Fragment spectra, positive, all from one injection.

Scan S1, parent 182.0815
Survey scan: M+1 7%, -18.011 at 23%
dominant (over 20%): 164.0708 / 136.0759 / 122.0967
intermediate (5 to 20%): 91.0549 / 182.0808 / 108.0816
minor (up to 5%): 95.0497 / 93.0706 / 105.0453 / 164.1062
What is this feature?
The ion is C9H12NO3+. RT 3.6 min.
Peak assignments: 182.0808 = precursor; 164.0708 = C9H10NO2+; 136.0759 = C8H10NO+; 108.0816 = C7H10N+; 91.0549 = C7H7+

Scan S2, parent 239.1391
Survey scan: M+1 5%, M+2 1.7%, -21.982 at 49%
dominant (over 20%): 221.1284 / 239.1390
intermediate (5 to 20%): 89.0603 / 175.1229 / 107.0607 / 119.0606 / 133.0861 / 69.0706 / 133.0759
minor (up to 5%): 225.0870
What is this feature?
Ion C12H19N2O3+, likely [M+H]+ of C12H18N2O3; structure open. Class: Carboxylic acids and derivatives. RT 3.8 min.
Peak assignments: 239.1390 = precursor; 221.1284 = C12H17N2O2+; 175.1229 = C11H15N2+; 133.0759 = C8H9N2+; 119.0606 = C7H7N2+; 107.0607 = C6H7N2+; 69.0706 = C5H9+

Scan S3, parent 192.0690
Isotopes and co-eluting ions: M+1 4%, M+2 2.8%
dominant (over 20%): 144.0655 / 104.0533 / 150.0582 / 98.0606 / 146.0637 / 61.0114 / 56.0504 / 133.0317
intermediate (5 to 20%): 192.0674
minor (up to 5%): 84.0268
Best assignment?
Level 2: N-acetyl-dl-methionine | C7H13NO3S | [M+H]+ | CSCCC(NC(C)=O)C(=O)O The isomer CCCC(=O)NC(CS)C(=O)O fits about as well. Compound class: Organic acids and derivatives > Carboxylic acids and derivatives. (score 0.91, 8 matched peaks). RT 4.1 min.
Peak assignments: 192.0674 = precursor; 150.0582 = C5H12NO2S+; 146.0637 = C6H12NOS+; 144.0655 = C6H10NO3+; 133.0317 = C5H9O2S+; 104.0533 = C4H10NS+; 98.0606 = C5H8NO+; 61.0114 = C2H5S+; 56.0504 = C3H6N+

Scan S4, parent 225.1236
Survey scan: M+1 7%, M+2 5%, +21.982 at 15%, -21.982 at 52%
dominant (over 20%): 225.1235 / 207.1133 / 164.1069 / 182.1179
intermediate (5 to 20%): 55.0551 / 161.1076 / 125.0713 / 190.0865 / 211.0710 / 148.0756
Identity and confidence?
The ion is C11H17N2O3+. RT 4.3 min.
Peak assignments: 225.1235 = precursor; 207.1133 = C11H15N2O2+; 190.0865 = C11H12NO2+; 182.1179 = C10H16NO2+; 164.1069 = C10H14NO+; 161.1076 = C10H13N2+; 148.0756 = C9H10NO+; 125.0713 = C6H9N2O+; 55.0551 = C4H7+

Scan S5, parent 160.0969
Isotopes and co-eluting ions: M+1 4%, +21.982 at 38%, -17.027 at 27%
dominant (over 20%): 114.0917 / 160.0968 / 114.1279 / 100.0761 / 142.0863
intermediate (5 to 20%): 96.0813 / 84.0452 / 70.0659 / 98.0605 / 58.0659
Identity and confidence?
Ion C7H14NO3+, likely [M+H]+ of C7H13NO3; structure open. Class: Carboxylic acids and derivatives. RT 5.5 min.
Candidates for C7H13NO3 [M+H]+, with the chance of each: 0.15 CC(=O)C(C)NC(C)C(=O)O (in silico); 0.04 2-[[(2S)-1-oxobutan-2-yl]amino]propanoic acid, CCC(C=O)NC(C)C(=O)O; 0.81 other
Peak assignments: 160.0968 = precursor; 142.0863 = C7H12NO2+; 114.0917 = C6H12NO+; 100.0761 = C5H10NO+; 98.0605 = C5H8NO+; 96.0813 = C6H10N+; 84.0452 = C4H6NO+; 70.0659 = C4H8N+; 58.0659 = C3H8N+

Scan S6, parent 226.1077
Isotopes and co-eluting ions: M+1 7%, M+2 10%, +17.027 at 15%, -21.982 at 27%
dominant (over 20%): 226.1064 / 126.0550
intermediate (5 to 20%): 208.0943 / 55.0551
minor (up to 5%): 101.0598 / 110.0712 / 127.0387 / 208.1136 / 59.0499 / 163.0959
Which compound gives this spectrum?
Ion C11H16NO4+, likely [M+H]+ of C11H15NO4; structure open. RT 5.7 min.
Candidates for C11H15NO4 [M+H]+, with the chance of each: 0.12 5-(3-hydroxy-2-methyl-4-oxo-1-pyridinyl)pentanoic acid, Cc1c(O)c(=O)ccn1CCCCC(=O)O; 0.06 Cc1cc(O)cc(=O)n1CCCCC(=O)O (in silico); 0.82 other
Peak assignments: 226.1064 = precursor; 127.0387 = C6H7O3+; 126.0550 = C6H8NO2+; 101.0598 = C5H9O2+; 59.0499 = C3H7O+; 55.0551 = C4H7+

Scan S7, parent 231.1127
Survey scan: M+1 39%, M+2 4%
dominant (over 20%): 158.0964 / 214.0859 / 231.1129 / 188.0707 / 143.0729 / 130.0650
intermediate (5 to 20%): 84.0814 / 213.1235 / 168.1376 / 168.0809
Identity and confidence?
Level 3: C13H14N2O2 | [M+H]+ | Tetrahydroharman-3-carboxylic acid or isomer | [nH]1c2c(c3ccccc13)CC(C(=O)O)NC2C. Belongs to Harmala alkaloids. RT 6.3 min.
Peak assignments: 231.1129 = precursor; 214.0859 = C13H12NO2+; 188.0707 = C11H10NO2+; 168.0809 = C12H10N+; 158.0964 = C11H12N+; 143.0729 = C10H9N+•; 130.0650 = C9H8N+

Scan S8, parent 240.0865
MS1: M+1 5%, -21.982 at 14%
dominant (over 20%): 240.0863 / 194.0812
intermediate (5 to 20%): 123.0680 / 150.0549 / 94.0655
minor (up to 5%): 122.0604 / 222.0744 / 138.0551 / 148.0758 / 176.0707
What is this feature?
Ion C11H14NO5+, likely [M+H]+ of C11H13NO5; structure open. RT 6.6 min.
Peak assignments: 240.0863 = precursor; 194.0812 = C10H12NO3+; 176.0707 = C10H10NO2+; 150.0549 = C8H8NO2+; 148.0758 = C9H10NO+; 138.0551 = C7H8NO2+; 123.0680 = C7H9NO+•; 122.0604 = C7H8NO+; 94.0655 = C6H8N+

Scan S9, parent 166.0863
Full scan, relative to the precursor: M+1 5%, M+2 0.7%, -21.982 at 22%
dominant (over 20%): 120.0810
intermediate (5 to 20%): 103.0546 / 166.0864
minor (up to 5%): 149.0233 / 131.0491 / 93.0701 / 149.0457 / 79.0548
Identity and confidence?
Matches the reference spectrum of Phenylalanine. Formula C9H11NO2, ion [M+H]+, structure NC(Cc1ccccc1)C(=O)O. Belongs to Organic acids and derivatives > Carboxylic acids and derivatives. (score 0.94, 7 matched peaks). RT 6.7 min.
Peak assignments: 166.0864 = precursor; 131.0491 = C9H7O+; 120.0810 = C8H10N+; 103.0546 = C8H7+; 93.0701 = C7H9+; 79.0548 = C6H7+

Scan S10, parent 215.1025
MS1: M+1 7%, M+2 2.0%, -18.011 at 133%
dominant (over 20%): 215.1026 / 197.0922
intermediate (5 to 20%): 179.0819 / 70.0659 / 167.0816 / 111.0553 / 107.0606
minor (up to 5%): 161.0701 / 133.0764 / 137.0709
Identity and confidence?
Ion C9H15N2O4+, likely [M+H]+ of C9H14N2O4; structure open. RT 6.8 min.
Peak assignments: 215.1026 = precursor; 197.0922 = C9H13N2O3+; 179.0819 = C9H11N2O2+; 167.0816 = C8H11N2O2+; 161.0701 = C9H9N2O+; 137.0709 = C7H9N2O+; 133.0764 = C8H9N2+; 111.0553 = C5H7N2O+; 107.0606 = C6H7N2+; 70.0659 = C4H8N+

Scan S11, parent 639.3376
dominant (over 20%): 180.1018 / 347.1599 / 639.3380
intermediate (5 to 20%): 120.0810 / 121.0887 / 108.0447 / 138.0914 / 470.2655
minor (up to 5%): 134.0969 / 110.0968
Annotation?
Unknown. RT 7.2 min.

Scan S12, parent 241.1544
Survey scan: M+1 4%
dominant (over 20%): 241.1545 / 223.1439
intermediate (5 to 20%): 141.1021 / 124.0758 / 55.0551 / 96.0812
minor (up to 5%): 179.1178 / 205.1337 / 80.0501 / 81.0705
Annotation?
The ion is C12H21N2O3+. RT 7.3 min.
Candidates for C12H20N2O3 [M+H]+, with the chance of each: 0.17 O=C(O)CCCCN1CCCC2C(=O)NCC21; 0.83 other
Peak assignments: 241.1545 = precursor; 223.1439 = C12H19N2O2+; 205.1337 = C12H17N2O+; 179.1178 = C10H15N2O+; 141.1021 = C7H13N2O+; 124.0758 = C7H10NO+; 96.0812 = C6H10N+; 81.0705 = C6H9+; 80.0501 = C5H6N+; 55.0551 = C4H7+

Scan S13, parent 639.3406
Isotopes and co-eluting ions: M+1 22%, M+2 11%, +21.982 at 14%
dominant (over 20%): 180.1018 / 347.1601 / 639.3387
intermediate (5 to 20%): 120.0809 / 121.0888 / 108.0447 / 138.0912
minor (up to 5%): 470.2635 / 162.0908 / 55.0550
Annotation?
Unknown. RT 7.3 min.

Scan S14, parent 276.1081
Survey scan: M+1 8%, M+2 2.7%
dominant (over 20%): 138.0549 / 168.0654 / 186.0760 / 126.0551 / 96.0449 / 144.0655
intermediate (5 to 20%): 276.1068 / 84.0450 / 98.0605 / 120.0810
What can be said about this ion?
The ion is C11H18NO7+. Class: Organooxygen compounds. RT 7.6 min.
Peak assignments: 276.1068 = precursor; 186.0760 = C8H12NO4+; 168.0654 = C8H10NO3+; 144.0655 = C6H10NO3+; 138.0549 = C7H8NO2+; 126.0551 = C6H8NO2+; 120.0810 = C8H10N+; 98.0605 = C5H8NO+; 96.0449 = C5H6NO+; 84.0450 = C4H6NO+

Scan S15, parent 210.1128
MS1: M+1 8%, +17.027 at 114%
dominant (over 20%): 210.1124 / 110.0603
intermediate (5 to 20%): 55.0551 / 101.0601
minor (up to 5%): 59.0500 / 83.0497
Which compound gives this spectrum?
The ion is C11H16NO3+. RT 7.6 min.
Peak assignments: 210.1124 = precursor; 110.0603 = C6H8NO+; 101.0601 = C5H9O2+; 83.0497 = C5H7O+; 59.0500 = C3H7O+; 55.0551 = C4H7+

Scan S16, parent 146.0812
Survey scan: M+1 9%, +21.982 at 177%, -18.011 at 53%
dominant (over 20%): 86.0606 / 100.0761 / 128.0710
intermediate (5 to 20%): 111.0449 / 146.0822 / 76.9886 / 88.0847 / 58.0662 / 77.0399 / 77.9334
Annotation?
The ion is C6H12NO3+. RT 7.7 min.
Peak assignments: 146.0822 = precursor; 128.0710 = C6H10NO2+; 111.0449 = C6H7O2+; 100.0761 = C5H10NO+; 86.0606 = C4H8NO+; 58.0662 = C3H8N+

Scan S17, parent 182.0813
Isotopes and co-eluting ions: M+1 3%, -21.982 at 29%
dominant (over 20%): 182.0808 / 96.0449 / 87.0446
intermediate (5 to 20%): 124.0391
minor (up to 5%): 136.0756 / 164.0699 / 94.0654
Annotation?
The ion is C9H12NO3+. RT 8.1 min.
Peak assignments: 182.0808 = precursor; 164.0699 = C9H10NO2+; 136.0756 = C8H10NO+; 124.0391 = C6H6NO2+; 96.0449 = C5H6NO+; 87.0446 = C4H7O2+

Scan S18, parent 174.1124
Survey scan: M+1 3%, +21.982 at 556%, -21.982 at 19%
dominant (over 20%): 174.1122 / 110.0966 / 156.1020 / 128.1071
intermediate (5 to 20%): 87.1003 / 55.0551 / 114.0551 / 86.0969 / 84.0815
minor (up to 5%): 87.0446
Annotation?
Ion C8H16NO3+, likely [M+H]+ of C8H15NO3; structure open. RT 8.3 min.
Candidates for C8H15NO3 [M+H]+, with the chance of each: 0.14 CC(O)C(NC1CCC1)C(=O)O (in silico); 0.03 C=CCCNC(C(=O)O)C(C)O (in silico); 0.83 other
Peak assignments: 174.1122 = precursor; 156.1020 = C8H14NO2+; 128.1071 = C7H14NO+; 114.0551 = C5H8NO2+; 110.0966 = C7H12N+; 87.0446 = C4H7O2+; 86.0969 = C5H12N+; 84.0815 = C5H10N+; 55.0551 = C4H7+

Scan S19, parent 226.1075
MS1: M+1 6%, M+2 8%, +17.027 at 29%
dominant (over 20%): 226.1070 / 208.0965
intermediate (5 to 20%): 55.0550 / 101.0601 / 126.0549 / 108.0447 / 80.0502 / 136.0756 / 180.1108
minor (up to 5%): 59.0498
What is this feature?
Ion C11H16NO4+, likely [M+H]+ of C11H15NO4; structure open. RT 8.4 min.
Peak assignments: 226.1070 = precursor; 208.0965 = C11H14NO3+; 136.0756 = C8H10NO+; 126.0549 = C6H8NO2+; 108.0447 = C6H6NO+; 101.0601 = C5H9O2+; 80.0502 = C5H6N+; 59.0498 = C3H7O+; 55.0550 = C4H7+

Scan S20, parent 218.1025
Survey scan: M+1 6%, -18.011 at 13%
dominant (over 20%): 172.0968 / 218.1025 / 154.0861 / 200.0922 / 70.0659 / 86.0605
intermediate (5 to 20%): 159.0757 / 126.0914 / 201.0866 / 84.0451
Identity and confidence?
Ion C9H16NO5+, likely [M+H]+ of C9H15NO5; structure open. Class: Carboxylic acids and derivatives. RT 8.5 min.
Peak assignments: 218.1025 = precursor; 200.0922 = C9H14NO4+; 172.0968 = C8H14NO3+; 154.0861 = C8H12NO2+; 126.0914 = C7H12NO+; 86.0605 = C4H8NO+; 84.0451 = C4H6NO+; 70.0659 = C4H8N+

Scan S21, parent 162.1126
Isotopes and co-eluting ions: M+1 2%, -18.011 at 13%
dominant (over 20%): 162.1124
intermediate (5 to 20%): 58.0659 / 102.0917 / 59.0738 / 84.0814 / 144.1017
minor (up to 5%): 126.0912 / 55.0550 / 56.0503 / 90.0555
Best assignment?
The ion is C7H16NO3+. RT 8.5 min.
Peak assignments: 162.1124 = precursor; 144.1017 = C7H14NO2+; 126.0912 = C7H12NO+; 102.0917 = C5H12NO+; 90.0555 = C3H8NO2+; 84.0814 = C5H10N+; 58.0659 = C3H8N+; 56.0503 = C3H6N+; 55.0550 = C4H7+

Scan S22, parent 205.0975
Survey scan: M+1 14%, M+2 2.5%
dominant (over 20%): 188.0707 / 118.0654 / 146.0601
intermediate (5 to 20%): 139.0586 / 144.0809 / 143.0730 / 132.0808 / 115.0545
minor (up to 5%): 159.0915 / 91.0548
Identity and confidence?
C11H12N2O2, seen as [M+H]+. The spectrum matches Tryptophan, NC(Cc1c[nH]c2ccccc12)C(=O)O (MSI level 2). Class: Indoles and derivatives. RT 8.7 min.
Peak assignments: 188.0707 = C11H10NO2+; 159.0915 = C10H11N2+ tryptophan immonium; 146.0601 = C9H8NO+; 144.0809 = C10H10N+; 132.0808 = C9H10N+; 118.0654 = C8H8N+; 115.0545 = C9H7+; 91.0548 = C7H7+

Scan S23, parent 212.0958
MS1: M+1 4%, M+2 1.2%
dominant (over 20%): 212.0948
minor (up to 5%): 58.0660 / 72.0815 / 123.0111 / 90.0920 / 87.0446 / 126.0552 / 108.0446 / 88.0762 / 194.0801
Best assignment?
The ion is C7H18NO4S+. RT 9.1 min.
Candidates for C7H17NO4S [M+H]+, with the chance of each: 0.30 C[N+](C)(CCO)CCCS(=O)(=O)[O-]; 0.70 other
Peak assignments: 212.0948 = precursor; 126.0552 = C6H8NO2+; 123.0111 = C3H7O3S+; 108.0446 = C6H6NO+; 90.0920 = C4H12NO+; 88.0762 = C4H10NO+; 87.0446 = C4H7O2+; 72.0815 = C4H10N+; 58.0660 = C3H8N+

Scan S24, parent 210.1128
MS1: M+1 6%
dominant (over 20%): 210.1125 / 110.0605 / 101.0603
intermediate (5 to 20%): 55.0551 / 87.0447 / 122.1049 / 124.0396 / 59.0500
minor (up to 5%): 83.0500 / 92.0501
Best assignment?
The ion is C11H16NO3+. RT 9.6 min.
Peak assignments: 210.1125 = precursor; 124.0396 = C6H6NO2+; 110.0605 = C6H8NO+; 101.0603 = C5H9O2+; 92.0501 = C6H6N+; 87.0447 = C4H7O2+; 83.0500 = C5H7O+; 59.0500 = C3H7O+; 55.0551 = C4H7+

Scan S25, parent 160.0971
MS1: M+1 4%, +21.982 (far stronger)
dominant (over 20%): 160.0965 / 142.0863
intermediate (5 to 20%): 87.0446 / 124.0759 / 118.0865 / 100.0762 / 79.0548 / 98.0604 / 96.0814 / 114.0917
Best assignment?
Ion C7H14NO3+, likely [M+H]+ of C7H13NO3; structure open. RT 9.6 min.
Candidates for C7H13NO3 [M+H]+, with the chance of each: 0.07 CC(=O)CNCCCC(=O)O; 0.03 8-azabicyclo[3.2.1]octane-1,2,7-triol, OC1CCC2CC(O)C1(O)N2; 0.90 other
Peak assignments: 160.0965 = precursor; 142.0863 = C7H12NO2+; 124.0759 = C7H10NO+; 118.0865 = C5H12NO2+; 114.0917 = C6H12NO+; 100.0762 = C5H10NO+; 98.0604 = C5H8NO+; 96.0814 = C6H10N+; 87.0446 = C4H7O2+; 79.0548 = C6H7+

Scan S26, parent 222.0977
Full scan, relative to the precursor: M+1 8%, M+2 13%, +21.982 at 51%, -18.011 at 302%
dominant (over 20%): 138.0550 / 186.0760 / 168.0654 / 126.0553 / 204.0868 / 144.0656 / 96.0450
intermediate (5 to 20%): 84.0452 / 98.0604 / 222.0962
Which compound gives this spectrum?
[M+H]+, C8H15NO6, CC(O)=NC1C(O)OC(CO)C(O)C1O, N-acetylglucosamine [level 2] Ambiguous: N-Acetyl-D-Mannosamine (CC(O)=NC(C=O)C(O)C(O)C(O)CO) fits too. Compound class: Organic oxygen compounds / Organooxygen compounds. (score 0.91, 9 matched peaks). RT 9.8 min.
Peak assignments: 222.0962 = precursor; 204.0868 = C8H14NO5+; 186.0760 = C8H12NO4+; 168.0654 = C8H10NO3+; 144.0656 = C6H10NO3+; 138.0550 = C7H8NO2+; 126.0553 = C6H8NO2+; 98.0604 = C5H8NO+; 96.0450 = C5H6NO+; 84.0452 = C4H6NO+

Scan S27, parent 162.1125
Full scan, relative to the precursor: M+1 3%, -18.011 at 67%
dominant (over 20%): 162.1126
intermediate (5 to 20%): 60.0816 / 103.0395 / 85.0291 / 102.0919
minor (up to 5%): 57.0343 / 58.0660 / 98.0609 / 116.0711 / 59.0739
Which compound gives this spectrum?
The ion is C7H16NO3+. Class: Organonitrogen compounds. RT 9.8 min.
Peak assignments: 162.1126 = precursor; 116.0711 = C5H10NO2+; 103.0395 = C4H7O3+; 102.0919 = C5H12NO+; 98.0609 = C5H8NO+; 85.0291 = C4H5O2+; 60.0816 = C3H10N+; 58.0660 = C3H8N+; 57.0343 = C3H5O+

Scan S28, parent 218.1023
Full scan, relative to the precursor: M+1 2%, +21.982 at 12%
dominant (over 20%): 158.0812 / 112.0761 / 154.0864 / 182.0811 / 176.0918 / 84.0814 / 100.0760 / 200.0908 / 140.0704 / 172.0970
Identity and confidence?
Ion C9H16NO5+, likely [M+H]+ of C9H15NO5; structure open. Class: Carboxylic acids and derivatives. RT 10.1 min.
Peak assignments: 200.0908 = C9H14NO4+; 182.0811 = C9H12NO3+; 176.0918 = C7H14NO4+; 172.0970 = C8H14NO3+; 158.0812 = C7H12NO3+; 154.0864 = C8H12NO2+; 140.0704 = C7H10NO2+; 112.0761 = C6H10NO+; 100.0760 = C5H10NO+; 84.0814 = C5H10N+

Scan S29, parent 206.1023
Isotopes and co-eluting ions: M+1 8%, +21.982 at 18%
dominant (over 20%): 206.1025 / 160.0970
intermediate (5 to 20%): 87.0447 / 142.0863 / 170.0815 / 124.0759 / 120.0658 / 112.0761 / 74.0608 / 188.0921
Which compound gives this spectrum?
Ion C8H16NO5+, likely [M+H]+ of C8H15NO5; structure open. Class: Carboxylic acids and derivatives. RT 10.2 min.
Candidates for C8H15NO5 [M+H]+, with the chance of each: 0.05 O=C(O)CCCNC(CCO)C(=O)O (in silico); 0.05 CC(O)C(NCCCC(=O)O)C(=O)O (in silico); 0.90 other
Peak assignments: 206.1025 = precursor; 188.0921 = C8H14NO4+; 170.0815 = C8H12NO3+; 160.0970 = C7H14NO3+; 142.0863 = C7H12NO2+; 124.0759 = C7H10NO+; 120.0658 = C4H10NO3+; 112.0761 = C6H10NO+; 87.0447 = C4H7O2+; 74.0608 = C3H8NO+

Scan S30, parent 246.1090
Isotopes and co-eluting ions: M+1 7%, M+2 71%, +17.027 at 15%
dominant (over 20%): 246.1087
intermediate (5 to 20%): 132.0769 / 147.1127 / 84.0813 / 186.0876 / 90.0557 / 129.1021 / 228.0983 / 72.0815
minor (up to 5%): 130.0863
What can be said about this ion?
Best formula C9H15N3O5 as [M+H]+; not identified further. RT 10.4 min.
Peak assignments: 246.1087 = precursor; 228.0983 = C9H14N3O4+; 186.0876 = C7H12N3O3+; 147.1127 = C6H15N2O2+; 132.0769 = C4H10N3O2+; 130.0863 = C6H12NO2+; 129.1021 = C6H13N2O+; 90.0557 = C3H8NO2+; 84.0813 = C5H10N+; 72.0815 = C4H10N+

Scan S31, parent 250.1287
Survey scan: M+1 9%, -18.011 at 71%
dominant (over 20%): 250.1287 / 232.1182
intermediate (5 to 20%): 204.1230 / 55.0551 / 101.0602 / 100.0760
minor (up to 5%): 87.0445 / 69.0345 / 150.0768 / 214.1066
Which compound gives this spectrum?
Ion C10H20NO6+, likely [M+H]+ of C10H19NO6; structure open. RT 10.7 min.
Peak assignments: 250.1287 = precursor; 232.1182 = C10H18NO5+; 214.1066 = C10H16NO4+; 204.1230 = C9H18NO4+; 150.0768 = C5H12NO4+; 101.0602 = C5H9O2+; 100.0760 = C5H10NO+; 87.0445 = C4H7O2+; 69.0345 = C4H5O+; 55.0551 = C4H7+

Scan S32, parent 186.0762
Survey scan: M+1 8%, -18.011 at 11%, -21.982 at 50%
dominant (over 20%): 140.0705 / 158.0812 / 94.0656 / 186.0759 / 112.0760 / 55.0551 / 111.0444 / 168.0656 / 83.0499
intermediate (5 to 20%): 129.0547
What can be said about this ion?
The ion is C8H12NO4+. Class: Carboxylic acids and derivatives. RT 11.0 min.
Peak assignments: 186.0759 = precursor; 168.0656 = C8H10NO3+; 158.0812 = C7H12NO3+; 140.0705 = C7H10NO2+; 129.0547 = C6H9O3+; 112.0760 = C6H10NO+; 111.0444 = C6H7O2+; 94.0656 = C6H8N+; 83.0499 = C5H7O+; 55.0551 = C4H7+

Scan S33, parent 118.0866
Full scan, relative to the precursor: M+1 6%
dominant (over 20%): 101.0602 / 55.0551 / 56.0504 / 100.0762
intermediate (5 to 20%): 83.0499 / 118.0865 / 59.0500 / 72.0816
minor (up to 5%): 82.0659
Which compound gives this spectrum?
[M+H]+ of C5H11NO2. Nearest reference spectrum 5-aminopentanoate, NCCCCC(=O)O; the fit is partial, so an isomer is as likely. Could also be 3-Amino-2,2-dimethylpropanoic acid (CC(C)(CN)C(=O)O). (Carboxylic acids and derivatives). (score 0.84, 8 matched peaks). RT 11.8 min.
Peak assignments: 118.0865 = precursor; 101.0602 = C5H9O2+; 100.0762 = C5H10NO+; 83.0499 = C5H7O+; 82.0659 = C5H8N+; 72.0816 = C4H10N+; 59.0500 = C3H7O+; 56.0504 = C3H6N+; 55.0551 = C4H7+

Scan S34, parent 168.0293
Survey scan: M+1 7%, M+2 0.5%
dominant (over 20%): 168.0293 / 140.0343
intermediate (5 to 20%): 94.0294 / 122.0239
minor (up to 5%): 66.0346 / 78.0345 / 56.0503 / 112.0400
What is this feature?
[M+H]+, C7H5NO4, O=C(O)c1cccc(C(=O)O)n1, 2,6-Pyridinedicarboxylic acid [level 2]. Compound class: Organoheterocyclic compounds > Pyridines and derivatives. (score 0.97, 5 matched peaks). RT 12.4 min.
Peak assignments: 168.0293 = precursor; 140.0343 = C6H6NO3+; 122.0239 = C6H4NO2+; 112.0400 = C5H6NO2+; 94.0294 = C5H4NO+; 78.0345 = C5H4N+; 66.0346 = C4H4N+

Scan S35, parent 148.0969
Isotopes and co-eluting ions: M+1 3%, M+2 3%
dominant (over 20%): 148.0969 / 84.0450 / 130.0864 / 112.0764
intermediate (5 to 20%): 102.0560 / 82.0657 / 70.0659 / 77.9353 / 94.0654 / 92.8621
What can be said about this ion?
The ion is C6H14NO3+. RT 15.0 min.
Peak assignments: 148.0969 = precursor; 130.0864 = C6H12NO2+; 112.0764 = C6H10NO+; 102.0560 = C4H8NO2+; 94.0654 = C6H8N+; 84.0450 = C4H6NO+; 82.0657 = C5H8N+; 70.0659 = C4H8N+

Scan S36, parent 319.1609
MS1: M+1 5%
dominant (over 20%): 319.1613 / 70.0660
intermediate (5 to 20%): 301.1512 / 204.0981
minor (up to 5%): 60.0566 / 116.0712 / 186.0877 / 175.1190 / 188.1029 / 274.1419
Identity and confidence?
Ion C12H23N4O6+, likely [M+H]+ of C12H22N4O6; structure open. Class: Carboxylic acids and derivatives. RT 18.1 min.
Candidates for C12H22N4O6 [M+H]+, with the chance of each: 0.12 Imidazolone A, NC(CCCN=C1NC(=O)C(CC(O)C(O)CO)N1)C(=O)O; 0.10 NC1=NC(CC(O)C(O)CO)C(=O)N1CCCC(N)C(=O)O; 0.03 NC(CCCN=C1NC(C(=O)O)CC(C(O)CO)N1)C(=O)O (in silico); 0.03 NC(CCCN=C1NCC(C(=O)C(O)C(O)CO)N1)C(=O)O (in silico); 0.72 other
Peak assignments: 319.1613 = precursor; 301.1512 = C12H21N4O5+; 274.1419 = C11H20N3O5+; 204.0981 = C7H14N3O4+; 188.1029 = C7H14N3O3+; 186.0877 = C7H12N3O3+; 175.1190 = C6H15N4O2+; 116.0712 = C5H10NO2+; 70.0660 = C4H8N+

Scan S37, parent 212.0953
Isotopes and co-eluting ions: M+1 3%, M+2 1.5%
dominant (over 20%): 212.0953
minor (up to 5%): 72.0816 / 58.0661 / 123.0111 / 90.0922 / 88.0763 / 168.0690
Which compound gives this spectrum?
The ion is C7H18NO4S+. Class: Organic sulfonic acids and derivatives. RT 25.8 min.
Candidates for C7H17NO4S [M+H]+, with the chance of each: 0.30 C[N+](C)(CCO)CCCS(=O)(=O)[O-]; 0.70 other
Peak assignments: 212.0953 = precursor; 168.0690 = C5H14NO3S+; 123.0111 = C3H7O3S+; 90.0922 = C4H12NO+; 88.0763 = C4H10NO+; 72.0816 = C4H10N+; 58.0661 = C3H8N+

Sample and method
Sample origin: Homo sapiens
MS platform: Thermo Q Exactive HF hybrid Orbitrap
This injection: clinical group: peanut allergic; material: feces; allergic infant: Allergic 8 yrs; chromatography: HILIC; SeQuant ZIC-pHILIC (150 x 2.1 mm,5um)
Title: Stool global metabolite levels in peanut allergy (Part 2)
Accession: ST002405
